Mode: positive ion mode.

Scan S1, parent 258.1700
57.0703 (4), 67.0547 (4), 74.0604 (15), 81.0701 (14, C6H9+), 83.0857 (4), 95.0856 (11, C7H11+), 97.1012 (4), 107.0859 (6, C8H11+), 109.1015 (5, C8H13+), 113.0599 (13, C6H9O2+), 121.1018 (6, C9H13+), 135.1174 (21, C10H15+), 136.1203 (5), 145.1017 (11, C11H13+), 163.1118 (30, C11H15O+ loss of C2H9NO3), 164.1157 (4), 181.1226 (4), 209.1182 (4), 223.1694 (7), 227.1279 (100, C12H19O4+ loss of CH5N), 228.1312 (18), 241.1440 (4)
C13H24NO4+; most likely C13H20O4 as [M+NH4]+. No structure assigned. Observed at 4.2 min.

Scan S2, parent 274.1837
67.0546 (6, C5H7+), 71.0494 (6, C4H7O+), 81.0335 (6, C5H5O+), 81.0700 (55, C6H9+), 93.0702 (9, C7H9+), 95.0855 (43, C7H11+), 97.0649 (6, C6H9O+), 105.0700 (8, C8H9+), 109.1014 (7, C8H13+), 119.0861 (21, C9H11+), 121.0287 (9), 121.1015 (7, C9H13+), 135.1172 (12, C10H15+), 137.1329 (100, C10H17+), 138.1365 (8), 161.1326 (79, C12H17+), 167.0342 (8), 179.1435 (47, C12H19O+ loss of C2H9NOS), 233.9122 (6), 240.8616 (6), 253.7693 (6), 257.1569 (12, C14H25O2S+ loss of NH3)
Ion formula C14H28NO2S+; adduct and structure open. Observed at 3.9 min.

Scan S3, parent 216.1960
69.0702 (4), 80.9481 (37), 81.0701 (24, C6H9+), 83.0859 (4), 85.0650 (4), 90.9767 (12), 93.0700 (5, C7H9+), 95.0856 (12, C7H11+), 99.0806 (4), 102.0551 (14), 107.0859 (5, C8H11+), 121.1011 (8, C9H13+ loss of C3H13NO2), 123.1173 (4, C9H15+ loss of C3H11NO2), 133.9310 (4), 135.1174 (8, C10H15+ loss of C2H11NO2), 151.9418 (20), 163.1482 (13, C12H19+ loss of 2 H2O + NH3), 176.9725 (14), 189.0876 (16), 199.1700 (100, C12H23O2+ loss of NH3), 200.1734 (12)
C12H26NO2+; most likely C12H22O2 as [M+NH4]+. No structure assigned. Observed at 4.2 min.

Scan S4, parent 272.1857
81.0700 (4), 95.0855 (8, C7H11+), 109.1015 (10, C8H13+), 139.0760 (7, C8H11O2+), 149.1329 (7, C11H17+), 151.1483 (5, C11H19+), 193.1595 (4, C13H21O+ loss of CH5NO3), 195.1387 (100, C12H19O2+ loss of C2H7NO2), 196.1421 (14), 228.1951 (8), 237.1857 (4), 255.1593 (54, C14H23O4+ loss of NH3), 256.1627 (8)
Ion formula C14H26NO4+; adduct and structure open. Observed at 4.1 min.

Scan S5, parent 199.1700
67.0546 (31, C5H7+), 69.0702 (15, C5H9+), 71.0494 (15, C4H7O+), 74.0967 (46), 81.0701 (85, C6H9+), 83.0857 (21, C6H11+), 85.0650 (17, C5H9O+), 88.9686 (16), 93.0700 (22, C7H9+), 95.0856 (26, C7H11+), 99.0806 (17, C6H11O+), 100.0759 (17), 107.0857 (42, C8H11+ loss of C4H12O2), 121.1015 (26, C9H13+ loss of C3H10O2), 123.1171 (33, C9H15+ loss of C3H8O2), 128.9511 (52), 135.9459 (19), 146.9617 (42), 158.1540 (32), 158.9615 (19), 163.1481 (37, C12H19+ loss of 2 H2O), 199.1700 (100, precursor)
Ion formula C12H23O2+; adduct and structure open. Observed at 4.2 min.

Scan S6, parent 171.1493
55.0548 (9, C4H7+), 69.0702 (12, C5H9+), 72.0447 (49, C3H6NO+ loss of C6H13N), 83.0857 (18, C6H11+ loss of C3H8N2O), 84.0445 (7, C4H6NO+ loss of C5H13N), 88.9527 (23), 89.0710 (70, C3H9N2O+ loss of C6H10), 95.0855 (5, C7H11+ loss of C2H8N2O), 106.9633 (5), 107.9506 (7), 109.1011 (3, C8H13+ loss of CH6N2O), 125.9613 (6), 126.0553 (3), 126.0918 (6, C7H12NO+ loss of C2H7N), 130.0504 (10), 130.0868 (8), 130.9668 (12), 147.9697 (3), 148.9773 (35), 149.9410 (3), 154.0866 (2), 171.1494 (100, precursor)
Ion formula C9H19N2O+; adduct and structure open. Observed at 4.2 min.
Chance of each structure for C9H18N2O [M+H]+: 0.38 3-Cyclohexyl-1,1-dimethylurea, CN(C)C(=O)NC1CCCCC1; 0.62 other

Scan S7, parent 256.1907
73.0651 (24, C4H9O+), 89.0598 (14), 105.0701 (100, C8H9+), 106.0733 (7), 109.1015 (3), 135.1020 (62, C6H15O3+), 136.1055 (4), 140.0686 (4), 239.1642 (4)
Ion formula C14H26NO3+; adduct and structure open. Class: Benzene and substituted derivatives. Observed at 4.4 min.

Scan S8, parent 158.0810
57.0703 (22, C4H9+), 102.0914 (100, C5H12NO+ loss of C2O2), 103.0948 (6), 116.1072 (3)
Ion formula C7H12NO3+; adduct and structure open. Observed at 4.0 min.

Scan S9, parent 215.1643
69.0702 (26, C5H9+), 71.0495 (9, C4H7O+), 74.0967 (8), 79.0545 (8, C6H7+), 80.9480 (36), 81.0701 (35, C6H9+), 83.0857 (23, C6H11+), 90.9765 (7), 92.9497 (9), 93.0701 (6, C7H9+), 95.0856 (100, C7H11+), 97.0648 (7, C6H9O+), 102.0550 (7), 105.0701 (8, C8H9+), 109.1014 (38, C8H13+), 121.1015 (27, C9H13+ loss of C3H10O3), 133.9307 (7), 151.1485 (28, C11H19+ loss of CH2O2 + H2O), 151.9412 (19), 161.1324 (29, C12H17+ loss of 3 H2O), 189.0874 (7), 215.1643 (40, precursor)
C12H23O3+; most likely C12H22O3 as [M+H]+. No structure assigned. Observed at 4.0 min.
Chance of each structure for C12H22O3 [M+H]+: 0.10 11-Oxododecanoic acid, CC(=O)CCCCCCCCCC(=O)O; 0.90 other

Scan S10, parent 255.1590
57.0704 (9, C4H9+), 81.0701 (8, C6H9+), 83.0856 (3), 95.0855 (10, C7H11+), 109.1014 (21, C8H13+), 111.0807 (5, C7H11O+), 121.1015 (6, C9H13+), 123.1172 (3), 125.0964 (7, C8H13O+), 135.0807 (6, C9H11O+), 135.1171 (3), 137.0966 (8, C9H13O+), 139.0759 (8, C8H11O2+), 149.1329 (10, C11H17+), 151.1485 (10, C11H19+), 167.1432 (11, C11H19O+ loss of C3H4O3), 195.1386 (100, C12H19O2+ loss of C2H4O2), 196.1421 (13), 255.1587 (9, precursor)
Ion formula C14H23O4+; adduct and structure open. Observed at 4.1 min.

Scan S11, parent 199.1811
74.0967 (3), 102.0915 (11, C5H12NO+ loss of C6H11N), 128.9511 (4), 158.1540 (100, C9H20NO+ loss of C2H3N), 159.1573 (11)
Ion formula C11H23N2O+; adduct and structure open. Observed at 3.9 min.

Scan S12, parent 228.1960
55.0547 (20, C4H7+), 67.0546 (30, C5H7+), 69.0702 (22, C5H9+), 81.0700 (39, C6H9+), 83.0857 (44, C6H11+), 93.0700 (13, C7H9+), 95.0856 (100, C7H11+), 97.1013 (28, C7H13+), 109.1014 (62, C8H13+), 111.0806 (11, C7H11O+), 116.9520 (9), 119.0859 (18, C9H11+), 133.1016 (25, C10H13+ loss of C3H13NO2), 137.0966 (8), 147.1171 (12, C11H15+ loss of C2H11NO2), 151.1484 (10, C11H19+ loss of C2H7NO2), 163.9650 (15), 175.1485 (68, C13H19+ loss of 2 H2O + NH3), 176.1518 (10), 193.1593 (33, C13H21O+ loss of H2O + NH3), 211.1696 (10, C13H23O2+ loss of NH3), 228.1960 (11, precursor)
Ion formula C13H26NO2+; adduct and structure open. Class: Fatty Acyls. Observed at 4.1 min.

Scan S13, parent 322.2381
80.9482 (4), 107.0531 (3), 114.9218 (3), 138.0224 (7), 173.8903 (3), 201.7811 (3), 249.1467 (4), 262.2172 (11, C17H28NO+ loss of C2H4O2), 290.2117 (27, C18H28NO2+ loss of CH4O), 322.2379 (100, precursor)
Ion formula C19H32NO3+; adduct and structure open. Observed at 4.2 min.
Chance of each structure for C19H31NO3 [M+H]+: 0.05 COC(=O)CC1(CN2CC3(CCCCC3)CC2=O)CCCCC1 (in silico); 0.05 CCCCOc1ccc(NC(=O)C(C)(CC(C)C)OC)cc1C; 0.04 methyl 12-(4-hydroxyanilino)dodecanoate, COC(=O)CCCCCCCCCCCNc1ccc(O)cc1; 0.04 2-methoxy-2-methyl-N-(3-methyl-4-propoxyphenyl)heptanamide, CCCCCC(C)(OC)C(=O)Nc1ccc(OCCC)c(C)c1; 0.82 other

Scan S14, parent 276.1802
72.9654 (4), 78.1022 (4), 85.0649 (6, C5H9O+), 89.0598 (10, C4H9O2+), 93.0698 (4, C7H9+), 95.0857 (17, C7H11+), 99.9872 (6), 107.0857 (6, C8H11+), 110.0802 (4), 121.1015 (8, C9H13+), 131.0857 (4, C10H11+), 149.0965 (17, C10H13O+), 151.0967 (8, C6H15O4+), 167.1068 (100, C10H15O2+), 168.1102 (7), 181.1228 (6, C11H17O2+ loss of C2H9NO3), 182.9333 (5), 195.1020 (41, C11H15O3+ loss of C2H11NO2), 196.1054 (5), 213.1125 (32, C11H17O4+ loss of C2H9NO), 214.1163 (6), 227.1279 (37, C12H19O4+ loss of CH7NO)
C13H26NO5+; most likely C13H22O5 as [M+NH4]+. No structure assigned. Observed at 4.0 min.
Chance of each structure for C13H22O5 [M+NH4]+: 0.43 dimethyl 4-oxoundecanedioate, COC(=O)CCCCCCC(=O)CCC(=O)OC; 0.09 dimethyl 6-oxoundecanedioate, COC(=O)CCCCC(=O)CCCCC(=O)OC; 0.06 dimethyl 5-oxoundecanedioate, COC(=O)CCCCCC(=O)CCCC(=O)OC; 0.06 dimethyl 2-(4-oxobutyl)heptanedioate, COC(=O)CCCCC(CCCC=O)C(=O)OC; 0.36 other

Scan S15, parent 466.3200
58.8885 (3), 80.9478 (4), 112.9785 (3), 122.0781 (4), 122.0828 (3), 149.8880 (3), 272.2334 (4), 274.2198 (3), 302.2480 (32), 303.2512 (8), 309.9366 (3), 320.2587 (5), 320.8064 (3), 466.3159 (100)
Unknown. Observed at 3.9 min.

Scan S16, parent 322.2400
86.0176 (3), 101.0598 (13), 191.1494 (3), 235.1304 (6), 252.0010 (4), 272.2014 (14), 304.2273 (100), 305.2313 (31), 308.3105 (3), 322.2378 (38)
No annotation. Observed at 3.8 min.

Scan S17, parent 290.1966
58.0656 (9), 67.0546 (10, C5H7+), 81.0701 (24, C6H9+), 83.0494 (8, C5H7O+), 88.0758 (12), 95.0494 (30, C6H7O+), 95.0857 (9, C7H11+), 107.0857 (9, C8H11+), 109.1015 (10, C8H13+), 111.0444 (26, C6H7O2+), 121.1017 (12, C9H13+), 122.0815 (12), 153.1277 (9, C10H17O+), 163.1117 (39, C11H15O+), 181.1227 (54, C11H17O2+), 191.1073 (66, C12H15O2+ loss of C2H13NO3), 209.1178 (24, C12H17O3+ loss of C2H11NO2), 227.1278 (100, C12H19O4+ loss of C2H9NO), 228.1314 (13), 241.1434 (62, C13H21O4+ loss of CH7NO), 242.1470 (8), 242.2480 (82)
C14H28NO5+; most likely C14H24O5 as [M+NH4]+. No structure assigned. Observed at 4.5 min.

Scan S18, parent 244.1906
74.0604 (5), 81.0700 (10, C6H9+), 85.0649 (8, C5H9O+), 93.0700 (6, C7H9+), 95.0856 (7, C7H11+), 106.9431 (6), 107.0857 (12, C8H11+), 111.0807 (8, C7H11O+), 125.0967 (8, C8H13O+), 126.0550 (6), 133.1015 (53, C10H13+), 147.1172 (7, C11H15+ loss of C2H11NO3), 149.1329 (20, C11H17+ loss of C2H9NO3), 151.1117 (7, C10H15O+ loss of C3H11NO2), 163.1480 (6, C12H19+ loss of CH7NO3), 173.1329 (52, C13H17+ loss of H9NO3), 176.9724 (5), 191.1436 (35, C13H19O+ loss of 2 H2O + NH3), 209.1540 (100, C13H21O2+ loss of H2O + NH3), 210.1579 (25), 227.1287 (6), 227.1641 (45, C13H23O3+ loss of NH3)
Ion formula C13H26NO3+; adduct and structure open. Observed at 4.0 min.

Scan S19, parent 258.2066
81.0701 (15, C6H9+), 83.0857 (12, C6H11+), 95.0856 (19, C7H11+), 97.0649 (10, C6H9O+), 97.1013 (9, C7H13+), 99.0805 (7, C6H11O+), 107.0857 (13, C8H11+), 109.1014 (8, C8H13+), 121.1015 (12, C9H13+), 147.1171 (8, C11H15+), 163.1481 (25, C12H19+ loss of C2H9NO3), 164.1517 (4), 173.1329 (8, C13H17+ loss of CH11NO3), 180.1753 (26, C12H22N+ loss of C2H6O3), 181.1591 (14, C12H21O+ loss of C2H7NO2), 187.1486 (11, C14H19+ loss of H9NO3), 205.1592 (6, C14H21O+ loss of 2 H2O + NH3), 223.1695 (33, C14H23O2+ loss of H2O + NH3), 224.1729 (8), 226.1803 (100, C13H24NO2+ loss of CH4O), 227.1833 (17), 241.1799 (22, C14H25O3+ loss of NH3)
Ion formula C14H28NO3+; adduct and structure open. Class: Fatty Acyls. Observed at 4.4 min.

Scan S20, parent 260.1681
55.0184 (25, C3H3O+), 58.9955 (4, C2H3S+), 67.0546 (10, C5H7+), 69.0702 (11, C5H9+), 76.0218 (9, C2H6NS+), 81.0701 (30, C6H9+), 83.0856 (11, C6H11+), 86.9902 (6, C3H3OS+), 87.0264 (23, C4H7S+), 90.9767 (18), 95.0857 (23, C7H11+), 97.1014 (4, C7H13+), 101.0421 (11, C5H9S+), 105.0006 (4, C3H5O2S+), 113.0599 (100, C6H9O2+), 114.0634 (8), 116.0530 (9, C5H10NS+), 156.1748 (49, C10H22N+), 214.1626 (25, C12H24NS+ loss of CH2O2), 243.1415 (48, C13H23O2S+ loss of NH3), 244.1448 (11), 260.1680 (97, precursor)
C13H26NO2S+; most likely C13H25NO2S as [M+H]+. No structure assigned. Class: Carboxylic acids and derivatives. Observed at 4.1 min.
Chance of each structure for C13H25NO2S [M+H]+: 0.43 2-nonyl-1,3-thiazolidine-4-carboxylic acid, CCCCCCCCCC1NC(C(=O)O)CS1; 0.57 other

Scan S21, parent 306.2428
90.9765 (1), 113.0599 (4, C6H9O2+), 114.0632 (1), 115.0641 (1), 246.2222 (1), 274.2167 (26, C18H28NO+ loss of CH4O), 275.2204 (6), 306.2429 (100, precursor)
Ion formula C19H32NO2+; adduct and structure open. Observed at 4.2 min.

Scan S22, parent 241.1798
55.0183 (13, C3H3O+), 67.0546 (22, C5H7+), 69.0702 (28, C5H9+), 71.0494 (12, C4H7O+), 81.0701 (53, C6H9+), 83.0856 (23, C6H11+), 85.1014 (9, C6H13+), 93.0700 (15, C7H9+), 95.0856 (49, C7H11+), 107.0858 (31, C8H11+), 109.1015 (21, C8H13+), 113.0599 (62, C6H9O2+), 113.0961 (10, C7H13O+), 121.1016 (14, C9H13+), 123.1172 (14, C9H15+), 133.1015 (13), 135.1174 (10, C10H15+), 147.1172 (36, C11H15+ loss of C3H10O3), 159.9690 (28), 187.1483 (10, C14H19+ loss of 3 H2O), 205.1597 (10, C14H21O+ loss of 2 H2O), 223.1696 (100, C14H23O2+ loss of H2O)
C14H25O3+; most likely C14H24O3 as [M+H]+. No structure assigned. Observed at 4.1 min.
Chance of each structure for C14H24O3 [M+H]+: 0.09 CC(=O)CCCCCCCC(=O)CCC(C)=O (in silico); 0.06 tetradecane-2,6,13-trione, CC(=O)CCCCCCC(=O)CCCC(C)=O; 0.03 tetradecane-2,5,8-trione, CCCCCCC(=O)CCC(=O)CCC(C)=O; 0.82 other

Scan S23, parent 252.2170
57.0704 (6, C4H9+), 69.0702 (6, C5H9+), 85.1013 (48, C6H13+), 86.1046 (3), 89.0598 (100, C4H9O2+), 90.0630 (3), 107.0704 (5, C4H11O3+), 129.1278 (4, C8H17O+), 133.0863 (29, C6H13O3+), 151.0967 (46, C6H15O4+), 173.1539 (7, C10H21O2+ loss of C2H9NO2), 235.1904 (32, C12H27O4+ loss of NH3), 236.1935 (5)
C12H30NO4+; most likely C12H26O4 as [M+NH4]+. No structure assigned. Class: Organooxygen compounds. Observed at 3.8 min.
Chance of each structure for C12H26O4 [M+NH4]+: 0.43 2-[2-(2-hexoxyethoxy)ethoxy]ethanol, CCCCCCOCCOCCOCCO; 0.16 2-[2-[2-(4-methylpentoxy)ethoxy]ethoxy]ethanol, CC(C)CCCOCCOCCOCCO; 0.41 other

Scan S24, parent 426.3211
80.9482 (8), 81.0702 (5, C6H9+), 121.1015 (7, C9H13+), 141.1431 (7), 213.1642 (7, C16H21+), 257.3192 (6), 263.2013 (7, C17H27O2+), 337.2522 (8, C24H33O+ loss of H11NO4), 355.2636 (100, C24H35O2+ loss of H9NO3), 356.2670 (39), 373.2733 (27, C24H37O3+ loss of 2 H2O + NH3), 374.2789 (9)
cholic acid, CC(CCC(=O)O)C1CCC2C3C(O)CC4CC(O)CCC4(C)C3CC(O)C12C or a close isomer (C24H40O5, [M+NH4]+). Class: Steroids and steroid derivatives. Observed at 4.3 min.
Chance of each structure for C24H40O5 [M+NH4]+: 0.43 cholic acid, CC(CCC(=O)O)C1CCC2C3C(O)CC4CC(O)CCC4(C)C3CC(O)C12C; 0.10 Muricholic acid, CC(CCC(=O)O)C1CCC2C3C(O)C(O)C4CC(O)CCC4(C)C3CCC12C; 0.07 CC(CCC(=O)O)C1C(O)CC2C3C(O)CC4CCCCC4(C)C3CC(O)C21C; 0.05 CC(CCC(=O)O)C1CC(O)C2C3CCC4CC(O)CCC4(C)C3C(O)CC12C; 0.04 1,3,12-Trihydroxycholan-24-oic acid, CC(CCC(=O)O)C1CCC2C3CCC4CC(O)CC(O)C4(C)C3CC(O)C12C; 0.31 other

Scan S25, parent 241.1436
67.0546 (12, C5H7+), 69.0702 (10, C5H9+), 71.0859 (9, C5H11+), 79.0544 (11, C6H7+), 81.0701 (17, C6H9+), 83.0856 (9, C6H11+), 93.0700 (16, C7H9+), 95.0856 (38, C7H11+), 99.0805 (9, C6H11O+), 107.0856 (11, C8H11+), 109.1014 (13, C8H13+), 121.1015 (18, C9H13+), 135.1173 (43, C10H15+), 136.1206 (8), 145.1016 (18, C11H13+ loss of C2H8O4), 159.9693 (12), 163.1119 (64, C11H15O+ loss of C2H6O3), 177.9802 (8), 181.1227 (14, C11H17O2+ loss of C2H4O2), 223.1692 (15), 227.1279 (100, C12H19O4+ loss of CH2), 228.1312 (13)
C13H21O4+; most likely C13H20O4 as [M+H]+. No structure assigned. Observed at 4.2 min.

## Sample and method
Sample origin: Mus musculus
Instrument: Q Exactive
Sample: time: 10 weeks; material: blood plasma
Project: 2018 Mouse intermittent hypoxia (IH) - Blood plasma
Keywords: intermittent hypoxia, Blood plasma
